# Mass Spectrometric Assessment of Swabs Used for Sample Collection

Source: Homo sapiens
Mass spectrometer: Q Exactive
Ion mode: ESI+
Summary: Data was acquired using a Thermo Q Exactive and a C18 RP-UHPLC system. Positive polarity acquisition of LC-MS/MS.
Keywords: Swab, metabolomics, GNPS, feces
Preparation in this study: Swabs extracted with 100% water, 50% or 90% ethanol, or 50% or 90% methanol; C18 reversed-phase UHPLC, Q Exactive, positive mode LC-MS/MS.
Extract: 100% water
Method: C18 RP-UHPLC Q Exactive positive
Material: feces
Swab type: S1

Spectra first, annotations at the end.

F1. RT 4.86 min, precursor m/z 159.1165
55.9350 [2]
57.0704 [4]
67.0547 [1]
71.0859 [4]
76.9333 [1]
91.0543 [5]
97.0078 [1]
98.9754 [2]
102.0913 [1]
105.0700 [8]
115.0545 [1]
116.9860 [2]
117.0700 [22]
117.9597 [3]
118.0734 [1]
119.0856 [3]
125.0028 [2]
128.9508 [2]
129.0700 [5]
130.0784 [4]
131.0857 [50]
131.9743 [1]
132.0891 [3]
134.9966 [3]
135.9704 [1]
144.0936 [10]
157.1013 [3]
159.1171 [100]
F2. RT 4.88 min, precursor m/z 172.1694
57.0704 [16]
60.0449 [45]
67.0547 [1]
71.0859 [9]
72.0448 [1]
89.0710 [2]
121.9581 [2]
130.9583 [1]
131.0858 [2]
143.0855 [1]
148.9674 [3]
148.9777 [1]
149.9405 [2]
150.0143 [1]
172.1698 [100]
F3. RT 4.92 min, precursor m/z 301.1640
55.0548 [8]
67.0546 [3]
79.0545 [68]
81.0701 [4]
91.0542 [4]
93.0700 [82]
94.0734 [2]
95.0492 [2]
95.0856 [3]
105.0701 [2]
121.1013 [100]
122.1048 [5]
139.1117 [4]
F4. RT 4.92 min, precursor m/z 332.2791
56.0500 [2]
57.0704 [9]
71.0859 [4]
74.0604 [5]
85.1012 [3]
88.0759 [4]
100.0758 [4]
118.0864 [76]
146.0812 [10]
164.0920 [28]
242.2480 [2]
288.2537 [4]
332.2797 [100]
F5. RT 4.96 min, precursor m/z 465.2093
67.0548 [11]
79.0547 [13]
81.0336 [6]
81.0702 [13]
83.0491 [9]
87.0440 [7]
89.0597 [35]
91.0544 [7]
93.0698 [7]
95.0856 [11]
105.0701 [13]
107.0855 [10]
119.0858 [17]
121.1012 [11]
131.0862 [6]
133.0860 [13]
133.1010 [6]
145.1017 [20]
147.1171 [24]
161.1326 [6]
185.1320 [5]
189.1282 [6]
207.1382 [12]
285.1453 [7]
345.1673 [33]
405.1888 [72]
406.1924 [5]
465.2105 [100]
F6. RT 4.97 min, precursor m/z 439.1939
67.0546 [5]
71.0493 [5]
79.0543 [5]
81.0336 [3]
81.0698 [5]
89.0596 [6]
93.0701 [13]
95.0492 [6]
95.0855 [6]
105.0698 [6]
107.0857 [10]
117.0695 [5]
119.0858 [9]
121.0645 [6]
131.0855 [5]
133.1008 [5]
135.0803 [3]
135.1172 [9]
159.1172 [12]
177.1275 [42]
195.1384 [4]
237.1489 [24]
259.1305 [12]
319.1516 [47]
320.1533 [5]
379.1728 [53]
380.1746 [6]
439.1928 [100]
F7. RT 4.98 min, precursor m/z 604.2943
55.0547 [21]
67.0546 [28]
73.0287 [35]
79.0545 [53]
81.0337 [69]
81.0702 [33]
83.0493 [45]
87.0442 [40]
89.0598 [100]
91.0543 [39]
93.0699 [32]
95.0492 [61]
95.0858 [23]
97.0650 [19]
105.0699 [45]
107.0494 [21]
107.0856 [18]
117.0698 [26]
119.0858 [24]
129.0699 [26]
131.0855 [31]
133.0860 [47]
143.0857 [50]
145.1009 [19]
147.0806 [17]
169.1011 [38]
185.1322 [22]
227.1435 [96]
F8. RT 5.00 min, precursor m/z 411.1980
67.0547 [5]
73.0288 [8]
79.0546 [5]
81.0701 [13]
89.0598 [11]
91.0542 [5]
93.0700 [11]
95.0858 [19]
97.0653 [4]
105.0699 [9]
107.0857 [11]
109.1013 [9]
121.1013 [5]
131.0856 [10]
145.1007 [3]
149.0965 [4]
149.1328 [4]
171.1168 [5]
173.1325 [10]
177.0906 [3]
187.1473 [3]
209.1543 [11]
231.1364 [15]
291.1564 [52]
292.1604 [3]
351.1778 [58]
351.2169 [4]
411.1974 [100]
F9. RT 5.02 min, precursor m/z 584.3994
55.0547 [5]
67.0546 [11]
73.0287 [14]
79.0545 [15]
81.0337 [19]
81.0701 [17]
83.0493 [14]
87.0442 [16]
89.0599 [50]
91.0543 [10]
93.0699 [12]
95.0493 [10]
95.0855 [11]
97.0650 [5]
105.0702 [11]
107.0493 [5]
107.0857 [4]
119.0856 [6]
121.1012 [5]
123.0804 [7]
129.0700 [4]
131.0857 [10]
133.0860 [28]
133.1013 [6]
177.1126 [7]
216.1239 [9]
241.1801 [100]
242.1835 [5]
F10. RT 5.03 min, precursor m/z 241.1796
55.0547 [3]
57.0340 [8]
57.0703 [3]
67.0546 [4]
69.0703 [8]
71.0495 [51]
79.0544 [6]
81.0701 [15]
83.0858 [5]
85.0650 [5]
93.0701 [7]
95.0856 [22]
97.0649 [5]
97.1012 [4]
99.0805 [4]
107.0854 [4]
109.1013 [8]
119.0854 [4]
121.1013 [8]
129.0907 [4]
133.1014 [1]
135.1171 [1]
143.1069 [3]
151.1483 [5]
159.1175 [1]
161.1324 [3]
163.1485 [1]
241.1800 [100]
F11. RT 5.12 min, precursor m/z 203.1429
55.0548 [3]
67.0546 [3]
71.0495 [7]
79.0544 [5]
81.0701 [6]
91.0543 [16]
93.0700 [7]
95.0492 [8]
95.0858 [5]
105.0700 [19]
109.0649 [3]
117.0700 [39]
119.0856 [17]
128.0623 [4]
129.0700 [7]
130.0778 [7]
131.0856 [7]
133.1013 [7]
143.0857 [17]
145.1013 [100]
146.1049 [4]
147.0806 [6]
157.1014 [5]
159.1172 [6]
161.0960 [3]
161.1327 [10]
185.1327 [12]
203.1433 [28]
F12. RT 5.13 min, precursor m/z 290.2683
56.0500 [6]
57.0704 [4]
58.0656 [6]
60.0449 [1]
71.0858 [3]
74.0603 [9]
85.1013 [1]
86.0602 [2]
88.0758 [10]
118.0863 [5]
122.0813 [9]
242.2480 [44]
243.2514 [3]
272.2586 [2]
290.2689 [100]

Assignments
F1 (159.1165): Composition C12H15+; not identified further.
Peak formulas, by exact mass: m/z 159.1171 C12H15+ precursor; m/z 144.0936 C11H12+•; m/z 131.0857 C10H11+ loss of C2H4; m/z 129.0700 C10H9+ loss of C2H6; m/z 119.0856 C9H11+ loss of C3H4; m/z 117.0700 C9H9+ loss of C3H6; m/z 105.0700 C8H9+ loss of C4H6; m/z 91.0543 C7H7+ loss of C5H8; m/z 71.0859 C5H11+ loss of C7H4; m/z 57.0704 C4H9+
F2 (172.1694): Ion C10H22NO+, likely [M+H]+ of C10H21NO; structure open. Confidence 0.99.
Structure candidates for C10H21NO [M+H]+, most likely first: N-octylacetamide, CCCCCCCCNC(C)=O: 0.19; none of these: 0.81
Peak formulas, by exact mass: m/z 172.1698 C10H22NO+ precursor; m/z 71.0859 C5H11+; m/z 60.0449 C2H6NO+; m/z 57.0704 C4H9+
F3 (301.1640): Ion C15H25O6+, likely [M+H]+ of C15H24O6; structure open.
Peak formulas, by exact mass: m/z 139.1117 C9H15O+; m/z 121.1013 C9H13+; m/z 93.0700 C7H9+; m/z 79.0545 C6H7+; m/z 55.0548 C4H7+
F4 (332.2791): Composition C18H38NO4+; not identified further. Likely class: Carboxylic acids and derivatives. Confidence 0.99.
Peak formulas, by exact mass: m/z 332.2797 C18H38NO4+ precursor; m/z 288.2537 C16H34NO3+ loss of C2H4O; m/z 164.0920 C6H14NO4+; m/z 146.0812 C6H12NO3+; m/z 118.0864 C5H12NO2+; m/z 100.0758 C5H10NO+; m/z 88.0759 C4H10NO+; m/z 74.0604 C3H8NO+; m/z 71.0859 C5H11+; m/z 57.0704 C4H9+
F5 (465.2093): Ion C22H34NaO9+, likely [M+Na]+ of C22H34O9; structure open.
Peak formulas, by exact mass: m/z 465.2105 C22H34NaO9+ precursor; m/z 405.1888 C20H30NaO7+ loss of C2H4O2; m/z 345.1673 C18H26NaO5+; m/z 207.1382 C13H19O2+; m/z 189.1282 C13H17O+; m/z 185.1320 C14H17+; m/z 161.1326 C12H17+; m/z 147.1171 C11H15+; m/z 145.1017 C11H13+; m/z 131.0862 C10H11+; m/z 121.1012 C9H13+; m/z 119.0858 C9H11+; m/z 107.0855 C8H11+; m/z 105.0701 C8H9+; m/z 95.0856 C7H11+; m/z 93.0698 C7H9+; m/z 91.0544 C7H7+; m/z 89.0597 C4H9O2+; m/z 87.0440 C4H7O2+; m/z 83.0491 C5H7O+; m/z 81.0702 C6H9+; m/z 81.0336 C5H5O+; m/z 79.0547 C6H7+; m/z 67.0548 C5H7+
F6 (439.1939): Ion C20H32NaO9+, likely [M+Na]+ of C20H32O9; structure open. Likely class: Carboxylic acids and derivatives. Confidence 0.97.
Peak formulas, by exact mass: m/z 439.1928 C20H32NaO9+ precursor; m/z 379.1728 C18H28NaO7+ loss of C2H4O2; m/z 319.1516 C16H24NaO5+; m/z 259.1305 C14H20NaO3+; m/z 237.1489 C14H21O3+; m/z 195.1384 C12H19O2+; m/z 177.1275 C12H17O+; m/z 159.1172 C12H15+; m/z 135.1172 C10H15+; m/z 135.0803 C9H11O+; m/z 131.0855 C10H11+; m/z 121.0645 C8H9O+; m/z 119.0858 C9H11+; m/z 117.0695 C9H9+; m/z 107.0857 C8H11+; m/z 105.0698 C8H9+; m/z 95.0855 C7H11+; m/z 95.0492 C6H7O+; m/z 93.0701 C7H9+; m/z 89.0596 C4H9O2+; m/z 81.0698 C6H9+; m/z 81.0336 C5H5O+; m/z 79.0543 C6H7+; m/z 71.0493 C4H7O+; m/z 67.0546 C5H7+
F7 (604.2943): Ion C28H46NO13+, likely [M+NH4]+ of C28H42O13; structure open. Confidence 0.94.
Peak formulas, by exact mass: m/z 227.1435 C16H19O+; m/z 185.1322 C14H17+; m/z 169.1011 C13H13+; m/z 147.0806 C10H11O+; m/z 145.1009 C11H13+; m/z 143.0857 C11H11+; m/z 131.0855 C10H11+; m/z 129.0699 C10H9+; m/z 119.0858 C9H11+; m/z 117.0698 C9H9+; m/z 107.0856 C8H11+; m/z 107.0494 C7H7O+; m/z 105.0699 C8H9+; m/z 97.0650 C6H9O+; m/z 95.0858 C7H11+; m/z 95.0492 C6H7O+; m/z 93.0699 C7H9+; m/z 91.0543 C7H7+; m/z 89.0598 C4H9O2+; m/z 87.0442 C4H7O2+; m/z 83.0493 C5H7O+; m/z 81.0702 C6H9+; m/z 81.0337 C5H5O+; m/z 79.0545 C6H7+; m/z 73.0287 C3H5O2+; m/z 67.0546 C5H7+; m/z 55.0547 C4H7+
F8 (411.1980): Ion C19H32NaO8+, likely [M+Na]+ of C19H32O8; structure open.
Peak formulas, by exact mass: m/z 411.1974 C19H32NaO8+ precursor; m/z 351.1778 C17H28NaO6+ loss of C2H4O2; m/z 291.1564 C15H24NaO4+; m/z 231.1364 C13H20NaO2+; m/z 209.1543 C13H21O2+; m/z 187.1473 C14H19+; m/z 177.0906 C11H13O2+; m/z 173.1325 C13H17+; m/z 171.1168 C13H15+; m/z 149.1328 C11H17+; m/z 149.0965 C10H13O+; m/z 145.1007 C11H13+; m/z 131.0856 C10H11+; m/z 121.1013 C9H13+; m/z 109.1013 C8H13+; m/z 107.0857 C8H11+; m/z 105.0699 C8H9+; m/z 97.0653 C6H9O+; m/z 95.0858 C7H11+; m/z 93.0700 C7H9+; m/z 91.0542 C7H7+; m/z 89.0598 C4H9O2+; m/z 81.0701 C6H9+; m/z 79.0546 C6H7+; m/z 73.0288 C3H5O2+; m/z 67.0547 C5H7+
F9 (584.3994): Ion C28H58NO11+, likely [M+NH4]+ of C28H54O11; structure open.
Peak formulas, by exact mass: m/z 241.1801 C14H25O3+; m/z 216.1239 C10H18NO4+; m/z 131.0857 C10H11+; m/z 129.0700 C10H9+; m/z 123.0804 C8H11O+; m/z 121.1012 C9H13+; m/z 119.0856 C9H11+; m/z 107.0857 C8H11+; m/z 107.0493 C7H7O+; m/z 105.0702 C8H9+; m/z 97.0650 C6H9O+; m/z 95.0855 C7H11+; m/z 95.0493 C6H7O+; m/z 93.0699 C7H9+; m/z 91.0543 C7H7+; m/z 89.0599 C4H9O2+; m/z 87.0442 C4H7O2+; m/z 83.0493 C5H7O+; m/z 81.0701 C6H9+; m/z 81.0337 C5H5O+; m/z 79.0545 C6H7+; m/z 73.0287 C3H5O2+; m/z 67.0546 C5H7+; m/z 55.0547 C4H7+
F10 (241.1796): Composition C14H25O3+; not identified further.
Peak formulas, by exact mass: m/z 241.1800 C14H25O3+ precursor; m/z 161.1324 C12H17+ loss of C2H8O3; m/z 151.1483 C11H19+ loss of C3H6O3; m/z 143.1069 C8H15O2+ loss of C6H10O; m/z 129.0907 C7H13O2+; m/z 121.1013 C9H13+; m/z 119.0854 C9H11+; m/z 109.1013 C8H13+; m/z 107.0854 C8H11+; m/z 99.0805 C6H11O+; m/z 97.1012 C7H13+; m/z 97.0649 C6H9O+; m/z 95.0856 C7H11+; m/z 93.0701 C7H9+; m/z 85.0650 C5H9O+; m/z 83.0858 C6H11+; m/z 81.0701 C6H9+; m/z 79.0544 C6H7+; m/z 71.0495 C4H7O+; m/z 69.0703 C5H9+; m/z 67.0546 C5H7+; m/z 57.0703 C4H9+; m/z 57.0340 C3H5O+; m/z 55.0547 C4H7+
F11 (203.1429): Composition C14H19O+; not identified further. Confidence 1.00.
Peak formulas, by exact mass: m/z 203.1433 C14H19O+ precursor; m/z 185.1327 C14H17+ loss of H2O; m/z 161.1327 C12H17+ loss of C2H2O; m/z 159.1172 C12H15+ loss of C2H4O; m/z 157.1014 C12H13+ loss of C2H6O; m/z 147.0806 C10H11O+ loss of C4H8; m/z 145.1013 C11H13+ loss of C3H6O; m/z 143.0857 C11H11+ loss of C3H8O; m/z 131.0856 C10H11+ loss of C4H8O; m/z 129.0700 C10H9+ loss of C4H10O; m/z 119.0856 C9H11+ loss of C5H8O; m/z 117.0700 C9H9+ loss of C5H10O; m/z 105.0700 C8H9+ loss of C6H10O; m/z 95.0858 C7H11+; m/z 95.0492 C6H7O+; m/z 93.0700 C7H9+; m/z 91.0543 C7H7+; m/z 81.0701 C6H9+; m/z 79.0544 C6H7+; m/z 71.0495 C4H7O+
F12 (290.2683): Composition C16H36NO3+; not identified further. Likely class: Organonitrogen compounds. Confidence 0.99.
Peak formulas, by exact mass: m/z 290.2689 C16H36NO3+ precursor; m/z 272.2586 C16H34NO2+ loss of H2O; m/z 242.2480 C15H32NO+ loss of CH4O2; m/z 122.0813 C4H12NO3+; m/z 118.0863 C5H12NO2+; m/z 88.0758 C4H10NO+; m/z 86.0602 C4H8NO+; m/z 74.0603 C3H8NO+; m/z 71.0858 C5H11+; m/z 58.0656 C3H8N+; m/z 57.0704 C4H9+; m/z 56.0500 C3H6N+
